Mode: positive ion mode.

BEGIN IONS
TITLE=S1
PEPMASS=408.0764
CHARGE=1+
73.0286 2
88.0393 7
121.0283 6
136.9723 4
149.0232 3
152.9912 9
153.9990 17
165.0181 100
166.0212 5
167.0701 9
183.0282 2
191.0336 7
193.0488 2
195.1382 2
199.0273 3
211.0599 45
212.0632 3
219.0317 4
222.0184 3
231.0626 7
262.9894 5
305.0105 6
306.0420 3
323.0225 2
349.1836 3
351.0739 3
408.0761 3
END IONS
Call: Not annotated. Retention time: 2.2 min.

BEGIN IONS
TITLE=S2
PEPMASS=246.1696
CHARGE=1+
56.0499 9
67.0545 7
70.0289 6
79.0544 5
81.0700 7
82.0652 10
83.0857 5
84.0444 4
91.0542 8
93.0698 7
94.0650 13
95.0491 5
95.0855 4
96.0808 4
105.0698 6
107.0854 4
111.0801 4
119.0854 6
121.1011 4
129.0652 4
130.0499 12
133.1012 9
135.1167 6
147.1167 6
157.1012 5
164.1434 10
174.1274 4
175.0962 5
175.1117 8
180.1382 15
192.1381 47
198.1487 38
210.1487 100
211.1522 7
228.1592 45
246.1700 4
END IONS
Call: The ion is C12H24NO4+. Confidence 1.00. Retention time: 2.3 min.
Peak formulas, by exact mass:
246.1700 = C12H24NO4+ (precursor)
228.1592 = C12H22NO3+
210.1487 = C12H20NO2+
198.1487 = C11H20NO2+
192.1381 = C12H18NO+
180.1382 = C11H18NO+
175.1117 = C12H15O+
175.0962 = C8H15O4+
174.1274 = C12H16N+
164.1434 = C11H18N+
157.1012 = C12H13+
147.1167 = C11H15+
135.1167 = C10H15+
133.1012 = C10H13+
130.0499 = C5H8NO3+
121.1011 = C9H13+
119.0854 = C9H11+
107.0854 = C8H11+
105.0698 = C8H9+
95.0855 = C7H11+
95.0491 = C6H7O+
94.0650 = C6H8N+
93.0698 = C7H9+
91.0542 = C7H7+
84.0444 = C4H6NO+
83.0857 = C6H11+
82.0652 = C5H8N+
81.0700 = C6H9+
79.0544 = C6H7+
70.0289 = C3H4NO+
67.0545 = C5H7+
56.0499 = C3H6N+

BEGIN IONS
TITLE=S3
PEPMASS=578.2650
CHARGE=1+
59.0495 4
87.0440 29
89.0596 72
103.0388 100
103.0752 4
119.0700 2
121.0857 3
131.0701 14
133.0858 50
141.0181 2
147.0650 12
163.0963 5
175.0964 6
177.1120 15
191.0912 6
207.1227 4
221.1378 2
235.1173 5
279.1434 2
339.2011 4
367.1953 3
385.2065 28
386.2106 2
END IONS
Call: Likely formula C22H40O16 ([M+NH4]+, ion C22H44NO16+). Class: Organooxygen compounds. Confidence 0.99. Retention time: 2.3 min.
Ranked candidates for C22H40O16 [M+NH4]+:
O=C(COCCOCCOCCOCCOCCOCCOCCO)OC1OC(C(=O)O)C(O)C(O)C1O (in silico) (14%)
none of these (86%)
Peak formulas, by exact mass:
385.2065 = C16H33O10+
339.2011 = C15H31O8+
235.1173 = C10H19O6+
191.0912 = C8H15O5+
177.1120 = C8H17O4+
175.0964 = C8H15O4+
163.0963 = C7H15O4+
147.0650 = C6H11O4+
133.0858 = C6H13O3+
131.0701 = C6H11O3+
103.0752 = C5H11O2+
103.0388 = C4H7O3+
89.0596 = C4H9O2+
87.0440 = C4H7O2+

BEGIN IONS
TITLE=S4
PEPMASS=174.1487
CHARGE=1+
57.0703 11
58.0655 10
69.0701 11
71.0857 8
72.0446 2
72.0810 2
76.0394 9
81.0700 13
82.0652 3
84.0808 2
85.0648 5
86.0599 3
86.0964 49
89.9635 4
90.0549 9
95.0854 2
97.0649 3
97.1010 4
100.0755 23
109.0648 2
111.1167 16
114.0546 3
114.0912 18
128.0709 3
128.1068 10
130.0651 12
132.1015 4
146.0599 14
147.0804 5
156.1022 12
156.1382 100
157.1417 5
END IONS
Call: Likely formula C9H19NO2 ([M+H]+, ion C9H20NO2+). Confidence 0.81. Retention time: 2.4 min.
Peak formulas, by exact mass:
156.1382 = C9H18NO+
128.1068 = C7H14NO+
114.0912 = C6H12NO+
111.1167 = C8H15+
100.0755 = C5H10NO+
97.1010 = C7H13+
90.0549 = C3H8NO2+
86.0964 = C5H12N+
85.0648 = C5H9O+
81.0700 = C6H9+
76.0394 = C2H6NO2+
71.0857 = C5H11+
69.0701 = C5H9+
58.0655 = C3H8N+
57.0703 = C4H9+

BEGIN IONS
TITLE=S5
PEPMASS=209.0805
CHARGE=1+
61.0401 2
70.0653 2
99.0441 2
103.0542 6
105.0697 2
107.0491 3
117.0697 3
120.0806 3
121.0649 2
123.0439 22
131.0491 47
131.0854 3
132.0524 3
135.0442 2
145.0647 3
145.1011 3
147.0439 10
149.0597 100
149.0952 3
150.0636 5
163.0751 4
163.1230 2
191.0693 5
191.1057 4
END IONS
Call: The ion is C11H13O4+. Confidence 1.00. Retention time: 2.1 min.
Peak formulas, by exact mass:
191.0693 = C11H11O3+
163.0751 = C10H11O2+
149.0597 = C9H9O2+
147.0439 = C9H7O2+
131.0491 = C9H7O+
123.0439 = C7H7O2+
103.0542 = C8H7+

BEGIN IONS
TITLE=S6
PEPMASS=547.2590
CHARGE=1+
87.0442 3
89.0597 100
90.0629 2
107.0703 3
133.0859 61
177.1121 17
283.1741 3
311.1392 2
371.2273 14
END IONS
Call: The ion is C22H43O15+. This ion alone may not settle the call. Confidence 0.96. Retention time: 2.3 min.
Peak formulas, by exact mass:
371.2273 = C16H35O9+
177.1121 = C8H17O4+
133.0859 = C6H13O3+
89.0597 = C4H9O2+

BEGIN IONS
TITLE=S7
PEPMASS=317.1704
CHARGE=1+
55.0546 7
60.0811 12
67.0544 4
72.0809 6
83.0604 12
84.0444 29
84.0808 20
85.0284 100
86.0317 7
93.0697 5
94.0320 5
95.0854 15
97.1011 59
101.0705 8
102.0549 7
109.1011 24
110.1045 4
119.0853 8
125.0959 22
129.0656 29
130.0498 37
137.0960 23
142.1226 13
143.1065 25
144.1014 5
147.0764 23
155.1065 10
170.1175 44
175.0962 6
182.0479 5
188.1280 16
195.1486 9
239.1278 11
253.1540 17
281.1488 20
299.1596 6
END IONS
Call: Likely formula C14H24N2O6 ([M+H]+, ion C14H25N2O6+). Confidence 0.99. Retention time: 2.4 min.
Peak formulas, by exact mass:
299.1596 = C14H23N2O5+
281.1488 = C14H21N2O4+
253.1540 = C13H21N2O3+
239.1278 = C13H19O4+
195.1486 = C11H19N2O+
188.1280 = C9H18NO3+
175.0962 = C8H15O4+
170.1175 = C9H16NO2+
155.1065 = C9H15O2+
147.0764 = C5H11N2O3+
144.1014 = C7H14NO2+
143.1065 = C8H15O2+
142.1226 = C8H16NO+
137.0960 = C9H13O+
130.0498 = C5H8NO3+
129.0656 = C5H9N2O2+
125.0959 = C8H13O+
119.0853 = C9H11+
109.1011 = C8H13+
102.0549 = C4H8NO2+
101.0705 = C4H9N2O+
97.1011 = C7H13+
95.0854 = C7H11+
93.0697 = C7H9+
85.0284 = C4H5O2+
84.0808 = C5H10N+
84.0444 = C4H6NO+
83.0604 = C4H7N2+
72.0809 = C4H10N+
60.0811 = C3H10N+
55.0546 = C4H7+

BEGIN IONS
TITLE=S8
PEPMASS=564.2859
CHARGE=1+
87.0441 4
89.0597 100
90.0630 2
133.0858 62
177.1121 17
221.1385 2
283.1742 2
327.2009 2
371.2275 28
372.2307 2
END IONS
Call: Likely formula C22H42O15 ([M+NH4]+, ion C22H46NO15+). Class: Organooxygen compounds. Confidence 0.99. Retention time: 2.3 min.
Ranked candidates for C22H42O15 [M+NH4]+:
O=C(O)C1OC(OCCOCCOCCOCCOCCOCCOCCOCCO)C(O)C(O)C1O (in silico) (16%)
none of these (84%)
Peak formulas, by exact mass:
371.2275 = C16H35O9+
177.1121 = C8H17O4+
133.0858 = C6H13O3+
89.0597 = C4H9O2+

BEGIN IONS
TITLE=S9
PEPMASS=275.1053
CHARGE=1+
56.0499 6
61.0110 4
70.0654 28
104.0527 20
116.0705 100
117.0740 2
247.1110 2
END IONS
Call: Likely formula C11H18N2O4S ([M+H]+, ion C11H19N2O4S+). Confidence 1.00. Retention time: 2.2 min.
Ranked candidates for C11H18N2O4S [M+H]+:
CSCCC(NC=O)C(=O)N1CCCC1C(=O)O (in silico) (23%)
none of these (77%)
Peak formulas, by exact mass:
116.0705 = C5H10NO2+
104.0527 = C4H10NS+
70.0654 = C4H8N+
56.0499 = C3H6N+

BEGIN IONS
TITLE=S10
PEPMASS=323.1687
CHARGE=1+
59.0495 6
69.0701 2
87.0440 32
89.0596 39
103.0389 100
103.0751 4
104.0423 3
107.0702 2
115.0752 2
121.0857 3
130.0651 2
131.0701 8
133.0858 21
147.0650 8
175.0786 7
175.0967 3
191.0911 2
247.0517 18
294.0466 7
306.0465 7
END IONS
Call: The ion is C14H27O8+. Confidence 1.00. Retention time: 2.2 min.
Ranked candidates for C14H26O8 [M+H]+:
1,4,7,10,13,16,19-heptaoxacyclohenicosan-2-one, O=C1COCCOCCOCCOCCOCCOCCO1 (43%)
none of these (57%)
Peak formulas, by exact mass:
147.0650 = C6H11O4+
133.0858 = C6H13O3+
131.0701 = C6H11O3+
103.0751 = C5H11O2+
103.0389 = C4H7O3+
89.0596 = C4H9O2+
87.0440 = C4H7O2+
59.0495 = C3H7O+

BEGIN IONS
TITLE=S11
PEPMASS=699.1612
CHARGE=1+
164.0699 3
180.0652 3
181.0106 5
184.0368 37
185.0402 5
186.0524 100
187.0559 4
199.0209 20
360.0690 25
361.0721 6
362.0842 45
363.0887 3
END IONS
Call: No confident match or formula. Retention time: 2.4 min.

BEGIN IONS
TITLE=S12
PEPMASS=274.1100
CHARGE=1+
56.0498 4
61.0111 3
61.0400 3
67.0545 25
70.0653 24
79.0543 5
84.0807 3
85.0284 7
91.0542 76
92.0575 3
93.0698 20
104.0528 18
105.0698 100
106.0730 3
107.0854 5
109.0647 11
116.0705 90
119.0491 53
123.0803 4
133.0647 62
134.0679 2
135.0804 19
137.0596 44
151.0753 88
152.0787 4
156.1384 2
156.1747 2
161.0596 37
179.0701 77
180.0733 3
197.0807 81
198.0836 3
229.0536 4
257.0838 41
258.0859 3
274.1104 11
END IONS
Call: Best ion formula, uncertain: C12H20NO4S+. Confidence 0.73. Retention time: 2.3 min.
Peak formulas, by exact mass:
274.1104 = C12H20NO4S+ (precursor)
257.0838 = C12H17O4S+
229.0536 = C10H13O4S+
197.0807 = C10H13O4+
179.0701 = C10H11O3+
161.0596 = C10H9O2+
151.0753 = C9H11O2+
137.0596 = C8H9O2+
135.0804 = C9H11O+
133.0647 = C9H9O+
119.0491 = C8H7O+
116.0705 = C5H10NO2+
109.0647 = C7H9O+
107.0854 = C8H11+
105.0698 = C8H9+
104.0528 = C4H10NS+
93.0698 = C7H9+
91.0542 = C7H7+
85.0284 = C4H5O2+
79.0543 = C6H7+
70.0653 = C4H8N+
67.0545 = C5H7+

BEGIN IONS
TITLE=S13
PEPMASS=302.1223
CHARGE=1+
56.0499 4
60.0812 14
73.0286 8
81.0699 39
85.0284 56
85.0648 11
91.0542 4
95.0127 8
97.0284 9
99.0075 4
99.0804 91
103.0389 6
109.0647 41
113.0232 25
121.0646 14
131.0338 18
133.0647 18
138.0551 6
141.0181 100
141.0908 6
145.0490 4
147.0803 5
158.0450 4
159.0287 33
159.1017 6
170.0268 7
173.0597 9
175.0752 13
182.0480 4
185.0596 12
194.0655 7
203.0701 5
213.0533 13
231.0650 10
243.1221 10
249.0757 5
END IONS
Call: The ion is C13H20NO7+. Confidence 1.00. Retention time: 2.4 min.
Peak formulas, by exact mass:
249.0757 = C13H13O5+
243.1221 = C12H19O5+
231.0650 = C13H11O4+
203.0701 = C12H11O3+
194.0655 = C6H12NO6+
185.0596 = C12H9O2+
175.0752 = C11H11O2+
173.0597 = C11H9O2+
159.1017 = C8H15O3+
159.0287 = C6H7O5+
147.0803 = C10H11O+
141.0908 = C8H13O2+
141.0181 = C6H5O4+
133.0647 = C9H9O+
131.0338 = C5H7O4+
121.0646 = C8H9O+
113.0232 = C5H5O3+
109.0647 = C7H9O+
103.0389 = C4H7O3+
99.0804 = C6H11O+
97.0284 = C5H5O2+
95.0127 = C5H3O2+
91.0542 = C7H7+
85.0648 = C5H9O+
85.0284 = C4H5O2+
81.0699 = C6H9+
73.0286 = C3H5O2+

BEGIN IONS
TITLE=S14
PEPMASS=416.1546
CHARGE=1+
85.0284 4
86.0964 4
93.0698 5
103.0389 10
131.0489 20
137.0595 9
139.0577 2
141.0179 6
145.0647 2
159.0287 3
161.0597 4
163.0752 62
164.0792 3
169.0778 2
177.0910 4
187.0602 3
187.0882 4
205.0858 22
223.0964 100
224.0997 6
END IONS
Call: Likely formula C18H22O10 ([M+NH4]+, ion C18H26NO10+). Class: Organooxygen compounds. Confidence 0.98. Retention time: 2.4 min.
Ranked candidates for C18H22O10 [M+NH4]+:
COc1cc(CC2CCC(=O)O2)ccc1OC1OC(C(=O)O)C(O)C(O)C1O (25%)
COc1ccc(CC2CCC(=O)O2)cc1OC1OC(C(=O)O)C(O)C(O)C1O (7%)
none of these (68%)
Peak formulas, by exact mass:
223.0964 = C12H15O4+
205.0858 = C12H13O3+
163.0752 = C10H11O2+
141.0179 = C6H5O4+
137.0595 = C8H9O2+
131.0489 = C9H7O+
103.0389 = C4H7O3+
93.0698 = C7H9+

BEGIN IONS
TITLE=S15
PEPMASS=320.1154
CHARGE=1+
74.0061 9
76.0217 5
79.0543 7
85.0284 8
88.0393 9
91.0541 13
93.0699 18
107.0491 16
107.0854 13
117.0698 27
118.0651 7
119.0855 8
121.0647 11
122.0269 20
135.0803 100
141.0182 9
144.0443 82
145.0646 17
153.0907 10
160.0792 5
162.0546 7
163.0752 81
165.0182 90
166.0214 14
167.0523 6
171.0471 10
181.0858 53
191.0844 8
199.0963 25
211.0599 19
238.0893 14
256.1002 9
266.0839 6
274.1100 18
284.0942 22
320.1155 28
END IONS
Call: Likely formula C13H21NO6S ([M+H]+, ion C13H22NO6S+). Confidence 0.93. Retention time: 2.4 min.
Peak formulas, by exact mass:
320.1155 = C13H22NO6S+ (precursor)
284.0942 = C13H18NO4S+
274.1100 = C12H20NO4S+
266.0839 = C13H16NO3S+
256.1002 = C12H18NO3S+
238.0893 = C12H16NO2S+
211.0599 = C10H11O5+
199.0963 = C10H15O4+
181.0858 = C10H13O3+
171.0471 = C8H11O2S+
167.0523 = C9H11OS+
165.0182 = C8H5O4+
163.0752 = C10H11O2+
162.0546 = C9H8NO2+
160.0792 = C7H14NOS+
153.0907 = C9H13O2+
145.0646 = C10H9O+
144.0443 = C9H6NO+
141.0182 = C6H5O4+
135.0803 = C9H11O+
122.0269 = C3H8NO2S+
121.0647 = C8H9O+
119.0855 = C9H11+
118.0651 = C8H8N+
117.0698 = C9H9+
107.0854 = C8H11+
107.0491 = C7H7O+
93.0699 = C7H9+
91.0541 = C7H7+
88.0393 = C3H6NO2+
85.0284 = C4H5O2+
79.0543 = C6H7+
76.0217 = C2H6NS+
74.0061 = C2H4NS+

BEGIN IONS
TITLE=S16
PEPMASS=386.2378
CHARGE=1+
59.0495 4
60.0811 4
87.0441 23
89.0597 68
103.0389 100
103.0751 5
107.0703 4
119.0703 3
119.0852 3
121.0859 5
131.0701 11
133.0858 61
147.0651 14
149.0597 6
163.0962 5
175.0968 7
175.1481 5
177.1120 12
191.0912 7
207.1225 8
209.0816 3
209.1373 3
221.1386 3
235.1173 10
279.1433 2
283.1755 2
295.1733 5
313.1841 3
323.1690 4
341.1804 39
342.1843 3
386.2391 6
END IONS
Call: Likely formula C16H32O9 ([M+NH4]+, ion C16H36NO9+). Confidence 0.97. Retention time: 2.2 min.
Ranked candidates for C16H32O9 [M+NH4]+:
CCOC(=O)COCCOCCOCCOCCOCCOCCO (14%)
none of these (86%)
Peak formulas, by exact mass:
386.2391 = C16H36NO9+ (precursor)
341.1804 = C14H29O9+
323.1690 = C14H27O8+
207.1225 = C9H19O5+
191.0912 = C8H15O5+
177.1120 = C8H17O4+
175.1481 = C13H19+
175.0968 = C8H15O4+
163.0962 = C7H15O4+
149.0597 = C9H9O2+
147.0651 = C6H11O4+
133.0858 = C6H13O3+
131.0701 = C6H11O3+
121.0859 = C5H13O3+
103.0751 = C5H11O2+
103.0389 = C4H7O3+
89.0597 = C4H9O2+
87.0441 = C4H7O2+

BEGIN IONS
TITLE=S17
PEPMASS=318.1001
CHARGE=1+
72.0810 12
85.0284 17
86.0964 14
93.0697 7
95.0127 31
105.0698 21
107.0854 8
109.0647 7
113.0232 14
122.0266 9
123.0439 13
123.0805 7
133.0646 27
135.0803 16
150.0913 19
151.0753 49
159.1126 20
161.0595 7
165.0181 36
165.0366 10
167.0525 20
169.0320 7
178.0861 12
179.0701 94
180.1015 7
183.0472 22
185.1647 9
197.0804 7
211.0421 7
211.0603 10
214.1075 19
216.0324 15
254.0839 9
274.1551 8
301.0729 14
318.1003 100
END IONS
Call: Likely formula C13H19NO6S ([M+H]+, ion C13H20NO6S+). Class: Carboxylic acids and derivatives. Confidence 0.80. Retention time: 2.1 min.
Peak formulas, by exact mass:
318.1003 = C13H20NO6S+ (precursor)
301.0729 = C13H17O6S+
254.0839 = C12H16NO3S+
216.0324 = C8H10NO4S+
214.1075 = C10H16NO4+
211.0603 = C10H11O5+
211.0421 = C10H11O3S+
197.0804 = C10H13O4+
183.0472 = C9H11O2S+
180.1015 = C10H14NO2+
179.0701 = C10H11O3+
178.0861 = C10H12NO2+
169.0320 = C8H9O2S+
167.0525 = C9H11OS+
165.0366 = C9H9OS+
165.0181 = C8H5O4+
161.0595 = C10H9O2+
151.0753 = C9H11O2+
150.0913 = C9H12NO+
135.0803 = C9H11O+
133.0646 = C9H9O+
123.0805 = C8H11O+
123.0439 = C7H7O2+
122.0266 = C3H8NO2S+
113.0232 = C5H5O3+
109.0647 = C7H9O+
107.0854 = C8H11+
105.0698 = C8H9+
95.0127 = C5H3O2+
93.0697 = C7H9+
86.0964 = C5H12N+
85.0284 = C4H5O2+
72.0810 = C4H10N+

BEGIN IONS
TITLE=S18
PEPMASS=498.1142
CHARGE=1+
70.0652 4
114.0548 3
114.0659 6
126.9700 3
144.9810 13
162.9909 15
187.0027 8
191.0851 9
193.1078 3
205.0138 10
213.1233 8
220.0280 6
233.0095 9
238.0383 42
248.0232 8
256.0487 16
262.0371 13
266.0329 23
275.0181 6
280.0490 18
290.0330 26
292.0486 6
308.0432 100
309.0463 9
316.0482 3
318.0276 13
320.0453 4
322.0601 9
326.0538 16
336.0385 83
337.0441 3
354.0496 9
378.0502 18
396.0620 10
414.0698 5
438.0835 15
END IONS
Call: No confident match or formula. Retention time: 2.3 min.

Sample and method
Organism: Homo sapiens
MS platform: Q Exactive
Clinical group: no diabetes, overweight
Material: urine
Method: C18 RP-UHPLC, positive mode, Q Exactive
Dataset: IIN - Seed Urine Data
